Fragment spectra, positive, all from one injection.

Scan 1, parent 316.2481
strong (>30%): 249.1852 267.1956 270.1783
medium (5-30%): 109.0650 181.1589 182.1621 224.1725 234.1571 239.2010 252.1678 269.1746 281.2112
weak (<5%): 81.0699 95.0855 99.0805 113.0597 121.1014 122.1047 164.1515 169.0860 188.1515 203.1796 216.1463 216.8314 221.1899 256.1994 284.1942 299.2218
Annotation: C17H34NO4+; most likely C17H30O4 as [M+NH4]+. No structure assigned. Retention 20.7 min.
Assigned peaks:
  81.0699 C6H9+
  95.0855 C7H11+
  99.0805 C6H11O+
  109.0650 C7H9O+
  181.1589 C12H21O+
  239.2010 C15H27O2+
  249.1852 C16H25O2+
  267.1956 C16H27O3+
  281.2112 C17H29O3+

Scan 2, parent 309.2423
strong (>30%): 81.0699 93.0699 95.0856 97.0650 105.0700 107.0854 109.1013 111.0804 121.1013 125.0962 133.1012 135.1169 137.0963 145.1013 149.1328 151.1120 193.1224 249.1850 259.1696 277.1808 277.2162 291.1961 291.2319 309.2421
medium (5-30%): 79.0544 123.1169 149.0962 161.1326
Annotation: Ion formula C19H33O3+; adduct and structure open. Retention 20.7 min.
Assigned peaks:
  79.0544 C6H7+
  81.0699 C6H9+
  93.0699 C7H9+
  95.0856 C7H11+
  97.0650 C6H9O+
  105.0700 C8H9+
  107.0854 C8H11+
  109.1013 C8H13+
  111.0804 C7H11O+
  121.1013 C9H13+
  123.1169 C9H15+
  125.0962 C8H13O+
  133.1012 C10H13+
  135.1169 C10H15+
  137.0963 C9H13O+
  145.1013 C11H13+
  149.0962 C10H13O+
  149.1328 C11H17+
  151.1120 C10H15O+
  161.1326 C12H17+
  193.1224 C12H17O2+
  249.1850 C16H25O2+
  277.2162 C18H29O2+
  291.2319 C19H31O2+
  309.2421 precursor

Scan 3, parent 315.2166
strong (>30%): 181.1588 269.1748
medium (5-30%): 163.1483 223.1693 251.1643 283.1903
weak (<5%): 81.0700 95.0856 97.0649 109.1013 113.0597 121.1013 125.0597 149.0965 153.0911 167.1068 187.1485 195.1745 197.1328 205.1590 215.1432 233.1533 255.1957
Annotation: C17H31O5+; most likely C17H30O5 as [M+H]+. No structure assigned. Retention 20.6 min.
Assigned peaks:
  121.1013 C9H13+
  163.1483 C12H19+
  181.1588 C12H21O+
  187.1485 C14H19+
  195.1745 C13H23O+
  205.1590 C14H21O+
  223.1693 C14H23O2+
  233.1533 C15H21O2+
  251.1643 C15H23O3+
  255.1957 C15H27O3+
  269.1748 C15H25O4+
  283.1903 C16H27O4+

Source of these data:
Source given for the study: environmental samples
Material: algae extract 45% in marine DOM
Extract: PPL solid-phase extraction
Method: laboratory 24
Dataset: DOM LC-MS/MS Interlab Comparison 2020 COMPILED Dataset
